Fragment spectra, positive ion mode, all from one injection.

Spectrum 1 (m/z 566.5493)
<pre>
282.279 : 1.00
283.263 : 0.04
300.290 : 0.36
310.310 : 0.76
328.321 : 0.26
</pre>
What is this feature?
Ion C36H72NO3+, likely [M+H]+ of C36H71NO3; structure open. Likely class: Fatty Acyls. RT = 23.3 min.
Peak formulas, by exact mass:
- m/z 282.279 C18H36NO+
- m/z 283.263 C18H35O2+
- m/z 300.290 C18H38NO2+
- m/z 310.310 C20H40NO+
- m/z 328.321 C20H42NO2+
Structure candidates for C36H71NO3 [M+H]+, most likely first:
- N-hexadecanoyl-N-(2-hydroxyethyl)octadecanamide, CCCCCCCCCCCCCCCCCC(=O)N(CCO)C(=O)CCCCCCCCCCCCCCC, p=0.06
- CCCCCCCCCCCCCCCCCC(=O)NCCOC(=O)CCCCCCCCCCCCCCC (in silico), p=0.03
- CCCCCCCCCCCCCCCCCC(=O)OCCNC(=O)CCCCCCCCCCCCCCC (in silico), p=0.03
- something else, p=0.88

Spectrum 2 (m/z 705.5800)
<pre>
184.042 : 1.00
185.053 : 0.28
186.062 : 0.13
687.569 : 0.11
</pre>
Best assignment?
No confident match or formula. RT = 18.2 min

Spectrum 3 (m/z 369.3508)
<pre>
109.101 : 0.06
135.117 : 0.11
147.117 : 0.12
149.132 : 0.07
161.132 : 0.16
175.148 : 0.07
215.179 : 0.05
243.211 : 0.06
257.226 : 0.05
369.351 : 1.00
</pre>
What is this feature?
Composition C27H45+; not identified further. Likely class: Steroids and steroid derivatives. RT = 29.1 min.
Peak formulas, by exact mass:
- m/z 109.101 C8H13+
- m/z 135.117 C10H15+
- m/z 147.117 C11H15+
- m/z 149.132 C11H17+
- m/z 161.132 C12H17+
- m/z 175.148 C13H19+
- m/z 215.179 C16H23+
- m/z 243.211 C18H27+
- m/z 257.226 C19H29+
- m/z 369.351 precursor

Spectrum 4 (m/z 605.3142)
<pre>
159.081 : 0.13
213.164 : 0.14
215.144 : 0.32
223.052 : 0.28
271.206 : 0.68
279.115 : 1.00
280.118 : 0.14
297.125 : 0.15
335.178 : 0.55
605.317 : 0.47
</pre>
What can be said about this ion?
Level 3: C33H50O6P2 | [M+H]+ | Bis (2,4-di-tert-butylphenyl) pentaerythritol diphosphite or isomer | CC(C)(C)c1ccc(OP2OCC3(CO2)COP(Oc2ccc(C(C)(C)C)cc2C(C)(C)C)OC3)c(C(C)(C)C)c1. RT = 20.1 min.
Peak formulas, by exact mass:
- m/z 159.081 C11H11O+
- m/z 213.164 C16H21+
- m/z 215.144 C15H19O+
- m/z 223.052 C11H12O3P+
- m/z 271.206 C19H27O+
- m/z 605.317 precursor

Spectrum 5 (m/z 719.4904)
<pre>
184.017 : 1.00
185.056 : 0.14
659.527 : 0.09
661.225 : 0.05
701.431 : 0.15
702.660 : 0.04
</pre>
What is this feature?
No confident match or formula. RT = 19.5 min

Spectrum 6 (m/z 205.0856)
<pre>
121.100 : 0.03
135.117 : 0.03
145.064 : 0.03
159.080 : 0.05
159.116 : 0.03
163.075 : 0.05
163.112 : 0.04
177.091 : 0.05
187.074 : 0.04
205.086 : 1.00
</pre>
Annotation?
Tentative composition C12H13O3+. RT = 18.2 min.
Peak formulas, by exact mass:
- m/z 121.100 C9H13+ (C3O3 lost)
- m/z 145.064 C10H9O+ (C2H4O2 lost)
- m/z 159.080 C11H11O+ (CH2O2 lost)
- m/z 163.075 C10H11O2+ (C2H2O lost)
- m/z 177.091 C11H13O2+ (CO lost)
- m/z 205.086 precursor

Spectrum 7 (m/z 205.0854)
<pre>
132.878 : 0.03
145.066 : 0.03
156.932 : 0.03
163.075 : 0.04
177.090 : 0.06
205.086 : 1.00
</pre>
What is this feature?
Composition C12H13O3+; not identified further. RT = 21.9 min.
Peak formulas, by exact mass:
- m/z 145.066 C10H9O+ (C2H4O2 lost)
- m/z 163.075 C10H11O2+ (C2H2O lost)
- m/z 177.090 C11H13O2+ (CO lost)
- m/z 205.086 precursor
Structure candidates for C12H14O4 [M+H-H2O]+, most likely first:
- 7,8-dihydroxy-3,5,7-trimethyl-8H-isochromen-6-one, CC1=CC2=C(C)C(=O)C(C)(O)C(O)C2=CO1, p=0.15
- something else, p=0.85

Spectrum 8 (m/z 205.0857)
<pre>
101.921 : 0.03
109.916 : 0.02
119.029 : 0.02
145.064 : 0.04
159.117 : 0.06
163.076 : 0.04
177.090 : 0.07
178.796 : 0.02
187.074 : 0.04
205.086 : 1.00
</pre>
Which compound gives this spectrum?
Composition C12H13O3+; not identified further. RT = 19.2 min.
Peak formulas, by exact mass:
- m/z 145.064 C10H9O+ (C2H4O2 lost)
- m/z 163.076 C10H11O2+ (C2H2O lost)
- m/z 177.090 C11H13O2+ (CO lost)
- m/z 187.074 C12H11O2+ (H2O lost)
- m/z 205.086 precursor

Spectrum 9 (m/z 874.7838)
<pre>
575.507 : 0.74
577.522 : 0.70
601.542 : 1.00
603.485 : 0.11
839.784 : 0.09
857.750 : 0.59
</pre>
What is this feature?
Ion C55H104NO6+, likely [M+NH4]+ of C55H100O6; structure open. Likely class: Glycerolipids. RT = 27.6 min.
Peak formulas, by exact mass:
- m/z 575.507 C37H67O4+
- m/z 577.522 C37H69O4+
- m/z 601.542 C36H73O6+

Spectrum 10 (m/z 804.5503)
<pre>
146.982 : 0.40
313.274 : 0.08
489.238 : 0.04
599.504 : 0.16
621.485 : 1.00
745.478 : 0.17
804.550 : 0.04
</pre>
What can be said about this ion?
Ion C44H80NNaO8P+, likely [M+Na]+ of C44H80NO8P; structure open. Likely class: Glycerophospholipids. RT = 18.7 min.
Peak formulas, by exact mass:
- m/z 146.982 C2H5NaO4P+
- m/z 313.274 C19H37O3+
- m/z 489.238 C25H39NaO6P+
- m/z 745.478 C41H71NaO8P+ (C3H9N lost)
- m/z 804.550 precursor

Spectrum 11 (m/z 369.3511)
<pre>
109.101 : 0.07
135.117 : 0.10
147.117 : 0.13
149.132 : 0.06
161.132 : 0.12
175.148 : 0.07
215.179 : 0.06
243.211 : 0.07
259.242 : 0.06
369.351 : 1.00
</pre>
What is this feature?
Composition C27H45+; not identified further. RT = 28.2 min.
Peak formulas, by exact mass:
- m/z 109.101 C8H13+
- m/z 135.117 C10H15+
- m/z 147.117 C11H15+
- m/z 149.132 C11H17+
- m/z 161.132 C12H17+
- m/z 175.148 C13H19+
- m/z 215.179 C16H23+
- m/z 243.211 C18H27+
- m/z 259.242 C19H31+
- m/z 369.351 precursor

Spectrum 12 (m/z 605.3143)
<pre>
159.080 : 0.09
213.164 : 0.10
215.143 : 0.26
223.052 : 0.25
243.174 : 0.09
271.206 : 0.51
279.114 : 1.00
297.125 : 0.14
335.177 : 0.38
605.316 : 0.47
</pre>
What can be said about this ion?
Level 2: Bis (2,4-di-tert-butylphenyl) pentaerythritol diphosphite | C33H50O6P2 | [M+H]+ | CC(C)(C)c1ccc(OP2OCC3(CO2)COP(Oc2ccc(C(C)(C)C)cc2C(C)(C)C)OC3)c(C(C)(C)C)c1. RT = 20.2 min.
Peak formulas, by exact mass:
- m/z 159.080 C11H11O+
- m/z 213.164 C16H21+
- m/z 215.143 C15H19O+
- m/z 223.052 C11H12O3P+
- m/z 243.174 C17H23O+
- m/z 271.206 C19H27O+
- m/z 605.316 precursor

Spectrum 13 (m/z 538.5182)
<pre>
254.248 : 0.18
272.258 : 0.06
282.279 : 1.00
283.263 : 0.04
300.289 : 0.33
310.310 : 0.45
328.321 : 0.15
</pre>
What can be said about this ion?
Ion C34H68NO3+, likely [M+H]+ of C34H67NO3; structure open. Likely class: Fatty Acyls. RT = 22.3 min.
Peak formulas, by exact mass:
- m/z 254.248 C16H32NO+
- m/z 272.258 C16H34NO2+
- m/z 282.279 C18H36NO+
- m/z 283.263 C18H35O2+
- m/z 300.289 C18H38NO2+
- m/z 310.310 C20H40NO+
- m/z 328.321 C20H42NO2+
Structure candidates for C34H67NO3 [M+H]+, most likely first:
- 2-(hexadecanoylamino)ethyl hexadecanoate, CCCCCCCCCCCCCCCC(=O)NCCOC(=O)CCCCCCCCCCCCCCC, p=0.25
- N-hexadecanoyl-N-(2-hydroxyethyl)hexadecanamide, CCCCCCCCCCCCCCCC(=O)N(CCO)C(=O)CCCCCCCCCCCCCCC, p=0.06
- something else, p=0.69

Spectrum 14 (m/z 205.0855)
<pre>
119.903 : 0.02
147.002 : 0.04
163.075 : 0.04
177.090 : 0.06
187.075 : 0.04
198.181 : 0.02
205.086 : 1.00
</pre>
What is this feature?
Composition C12H13O3+; not identified further. RT = 23.0 min.
Peak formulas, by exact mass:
- m/z 163.075 C10H11O2+ (C2H2O lost)
- m/z 177.090 C11H13O2+ (CO lost)
- m/z 187.075 C12H11O2+ (H2O lost)
- m/z 205.086 precursor
Structure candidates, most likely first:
- 7,8-dihydroxy-3,5,7-trimethyl-8H-isochromen-6-one, CC1=CC2=C(C)C(=O)C(C)(O)C(O)C2=CO1 as [M+H-H2O]+, p=0.14
- 6-acetyl-2,3,5,8-tetrahydronaphthalene-1,4-dione, CC(=O)C1=CCC2=C(C1)C(=O)CCC2=O as [M+H]+, p=0.04
- 1-(4-hydroxy-2,3-dimethyl-1-benzofuran-5-yl)ethanone, CC(=O)c1ccc2oc(C)c(C)c2c1O as [M+H]+, p=0.03
- something else, p=0.79

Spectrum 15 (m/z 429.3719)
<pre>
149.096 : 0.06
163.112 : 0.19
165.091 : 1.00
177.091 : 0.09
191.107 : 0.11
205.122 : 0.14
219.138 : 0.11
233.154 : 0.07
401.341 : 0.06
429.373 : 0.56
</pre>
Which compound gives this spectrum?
Composition C29H49O2+; not identified further. Likely class: Prenol lipids. RT = 18.9 min.
Peak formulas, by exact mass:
- m/z 149.096 C10H13O+
- m/z 163.112 C11H15O+
- m/z 165.091 C10H13O2+
- m/z 177.091 C11H13O2+
- m/z 191.107 C12H15O2+
- m/z 205.122 C13H17O2+
- m/z 219.138 C14H19O2+
- m/z 233.154 C15H21O2+
- m/z 401.341 C27H45O2+ (C2H4 lost)
- m/z 429.373 precursor
Structure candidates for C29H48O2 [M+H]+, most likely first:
- Cc1c(C)c2c(c(C)c1O)C=CC(C)(CCCC(C)CCCC(C)CCCC(C)C)O2, p=0.27
- C=C(C)C(CCC(C)CCCC(C)C)CCC1(C)CCc2c(C)c(O)c(C)c(C)c2O1, p=0.04
- something else, p=0.69

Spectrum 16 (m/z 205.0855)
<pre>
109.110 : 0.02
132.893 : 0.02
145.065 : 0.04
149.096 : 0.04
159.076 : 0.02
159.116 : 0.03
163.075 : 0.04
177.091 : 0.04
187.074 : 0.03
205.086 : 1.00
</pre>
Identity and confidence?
Composition C12H13O3+; not identified further. RT = 18.5 min.
Peak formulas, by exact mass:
- m/z 145.065 C10H9O+ (C2H4O2 lost)
- m/z 149.096 C10H13O+ (C2O2 lost)
- m/z 163.075 C10H11O2+ (C2H2O lost)
- m/z 177.091 C11H13O2+ (CO lost)
- m/z 187.074 C12H11O2+ (H2O lost)
- m/z 205.086 precursor

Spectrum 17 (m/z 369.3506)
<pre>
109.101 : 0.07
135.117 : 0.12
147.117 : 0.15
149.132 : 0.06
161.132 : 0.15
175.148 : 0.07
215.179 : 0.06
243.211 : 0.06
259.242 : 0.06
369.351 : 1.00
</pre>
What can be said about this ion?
Composition C27H45+; not identified further. Likely class: Steroids and steroid derivatives. RT = 28.0 min.
Peak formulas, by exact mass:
- m/z 109.101 C8H13+
- m/z 135.117 C10H15+
- m/z 147.117 C11H15+
- m/z 149.132 C11H17+
- m/z 161.132 C12H17+
- m/z 175.148 C13H19+
- m/z 215.179 C16H23+
- m/z 243.211 C18H27+
- m/z 259.242 C19H31+
- m/z 369.351 precursor

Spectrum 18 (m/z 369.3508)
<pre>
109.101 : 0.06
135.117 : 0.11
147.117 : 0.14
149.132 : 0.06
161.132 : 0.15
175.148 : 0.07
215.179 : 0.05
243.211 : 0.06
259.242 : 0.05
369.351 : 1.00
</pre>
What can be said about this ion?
Composition C27H45+; not identified further. RT = 28.4 min.
Peak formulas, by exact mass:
- m/z 109.101 C8H13+
- m/z 135.117 C10H15+
- m/z 147.117 C11H15+
- m/z 149.132 C11H17+
- m/z 161.132 C12H17+
- m/z 175.148 C13H19+
- m/z 215.179 C16H23+
- m/z 243.211 C18H27+
- m/z 259.242 C19H31+
- m/z 369.351 precursor

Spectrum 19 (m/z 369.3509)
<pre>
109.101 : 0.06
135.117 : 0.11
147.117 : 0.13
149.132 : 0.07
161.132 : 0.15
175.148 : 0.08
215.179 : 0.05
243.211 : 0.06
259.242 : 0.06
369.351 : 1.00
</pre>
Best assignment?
Composition C27H45+; not identified further. Likely class: Steroids and steroid derivatives. RT = 29.0 min.
Peak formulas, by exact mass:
- m/z 109.101 C8H13+
- m/z 135.117 C10H15+
- m/z 147.117 C11H15+
- m/z 149.132 C11H17+
- m/z 161.132 C12H17+
- m/z 175.148 C13H19+
- m/z 215.179 C16H23+
- m/z 243.211 C18H27+
- m/z 259.242 C19H31+
- m/z 369.351 precursor

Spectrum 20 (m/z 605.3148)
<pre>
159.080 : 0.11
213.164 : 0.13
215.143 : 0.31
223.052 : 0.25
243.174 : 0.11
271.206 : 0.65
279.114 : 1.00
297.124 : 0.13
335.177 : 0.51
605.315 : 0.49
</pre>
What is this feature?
Level 2: Bis (2,4-di-tert-butylphenyl) pentaerythritol diphosphite | C33H50O6P2 | [M+H]+ | CC(C)(C)c1ccc(OP2OCC3(CO2)COP(Oc2ccc(C(C)(C)C)cc2C(C)(C)C)OC3)c(C(C)(C)C)c1. RT = 20.4 min.
Peak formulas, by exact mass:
- m/z 159.080 C11H11O+
- m/z 213.164 C16H21+
- m/z 215.143 C15H19O+
- m/z 243.174 C17H23O+
- m/z 271.206 C19H27O+
- m/z 605.315 precursor

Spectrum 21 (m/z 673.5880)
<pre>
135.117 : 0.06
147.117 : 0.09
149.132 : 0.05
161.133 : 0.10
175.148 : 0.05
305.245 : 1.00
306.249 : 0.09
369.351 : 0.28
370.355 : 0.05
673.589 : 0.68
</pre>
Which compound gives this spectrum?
Ion C45H78NaO2+, likely [M+Na]+ of C45H78O2; structure open. Likely class: Steroids and steroid derivatives. RT = 29.0 min.
Peak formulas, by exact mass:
- m/z 135.117 C10H15+
- m/z 147.117 C11H15+
- m/z 149.132 C11H17+
- m/z 161.133 C12H17+
- m/z 175.148 C13H19+
- m/z 305.245 C18H34NaO2+
- m/z 673.589 precursor

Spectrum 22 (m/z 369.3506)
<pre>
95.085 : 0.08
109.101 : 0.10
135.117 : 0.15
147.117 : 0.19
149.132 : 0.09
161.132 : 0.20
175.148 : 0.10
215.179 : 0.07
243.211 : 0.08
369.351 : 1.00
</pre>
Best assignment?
Composition C27H45+; not identified further. Likely class: Steroids and steroid derivatives. RT = 28.6 min.
Peak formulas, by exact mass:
- m/z 95.085 C7H11+
- m/z 109.101 C8H13+
- m/z 135.117 C10H15+
- m/z 147.117 C11H15+
- m/z 149.132 C11H17+
- m/z 161.132 C12H17+
- m/z 175.148 C13H19+
- m/z 215.179 C16H23+
- m/z 243.211 C18H27+
- m/z 369.351 precursor

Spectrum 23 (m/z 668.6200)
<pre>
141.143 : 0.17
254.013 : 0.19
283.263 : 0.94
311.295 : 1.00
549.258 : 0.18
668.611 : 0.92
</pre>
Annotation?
Composition C41H82NO5+; not identified further. RT = 28.4 min.
Peak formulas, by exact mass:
- m/z 283.263 C18H35O2+
- m/z 311.295 C20H39O2+

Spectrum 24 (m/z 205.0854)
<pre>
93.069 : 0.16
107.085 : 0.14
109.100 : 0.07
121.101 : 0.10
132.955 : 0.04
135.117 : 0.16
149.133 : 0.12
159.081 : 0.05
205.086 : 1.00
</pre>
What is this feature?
Composition C12H13O3+; not identified further. RT = 28.3 min.
Peak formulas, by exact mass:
- m/z 93.069 C7H9+
- m/z 107.085 C8H11+ (C4H2O3 lost)
- m/z 121.101 C9H13+ (C3O3 lost)
- m/z 159.081 C11H11O+ (CH2O2 lost)
- m/z 205.086 precursor

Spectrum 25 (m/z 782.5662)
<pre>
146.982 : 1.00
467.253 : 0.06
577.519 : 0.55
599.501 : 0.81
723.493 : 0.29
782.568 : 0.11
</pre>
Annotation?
[M+Na]+ of PC 34:1, C42H82NO8P. RT = 20.2 min.
Peak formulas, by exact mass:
- m/z 146.982 C2H5NaO4P+
- m/z 467.253 C23H41NaO6P+
- m/z 723.493 C39H73NaO8P+ (C3H9N lost)
- m/z 782.568 precursor

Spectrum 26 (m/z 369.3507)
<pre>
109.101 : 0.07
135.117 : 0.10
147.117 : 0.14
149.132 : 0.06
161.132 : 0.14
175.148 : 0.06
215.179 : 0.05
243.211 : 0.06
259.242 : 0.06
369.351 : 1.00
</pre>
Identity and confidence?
Composition C27H45+; not identified further. Likely class: Steroids and steroid derivatives. RT = 27.5 min.
Peak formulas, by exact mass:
- m/z 109.101 C8H13+
- m/z 135.117 C10H15+
- m/z 147.117 C11H15+
- m/z 149.132 C11H17+
- m/z 161.132 C12H17+
- m/z 175.148 C13H19+
- m/z 215.179 C16H23+
- m/z 243.211 C18H27+
- m/z 259.242 C19H31+
- m/z 369.351 precursor

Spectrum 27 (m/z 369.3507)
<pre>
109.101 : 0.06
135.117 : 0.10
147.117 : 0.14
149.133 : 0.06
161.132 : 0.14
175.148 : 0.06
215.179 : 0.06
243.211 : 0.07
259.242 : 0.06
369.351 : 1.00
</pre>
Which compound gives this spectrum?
Composition C27H45+; not identified further. Likely class: Steroids and steroid derivatives. RT = 27.7 min.
Peak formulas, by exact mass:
- m/z 109.101 C8H13+
- m/z 135.117 C10H15+
- m/z 147.117 C11H15+
- m/z 149.133 C11H17+
- m/z 161.132 C12H17+
- m/z 175.148 C13H19+
- m/z 215.179 C16H23+
- m/z 243.211 C18H27+
- m/z 259.242 C19H31+
- m/z 369.351 precursor

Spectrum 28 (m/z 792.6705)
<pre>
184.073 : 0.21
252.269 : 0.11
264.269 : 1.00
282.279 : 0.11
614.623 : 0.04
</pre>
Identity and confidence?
Ion C48H90NO7+, likely [M+H-H2O]+ of C48H91NO8; structure open. Likely class: Sphingolipids. RT = 19.8 min.
Peak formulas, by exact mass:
- m/z 252.269 C17H34N+
- m/z 264.269 C18H34N+
- m/z 282.279 C18H36NO+
- m/z 614.623 C42H80NO+

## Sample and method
Sample origin: Homo sapiens
Instrument: LTQ Velos ETD
Material: cerebrospinal fluid
Clinical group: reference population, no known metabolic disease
Method: LC-MS/MS lipidomics, positive mode
Study: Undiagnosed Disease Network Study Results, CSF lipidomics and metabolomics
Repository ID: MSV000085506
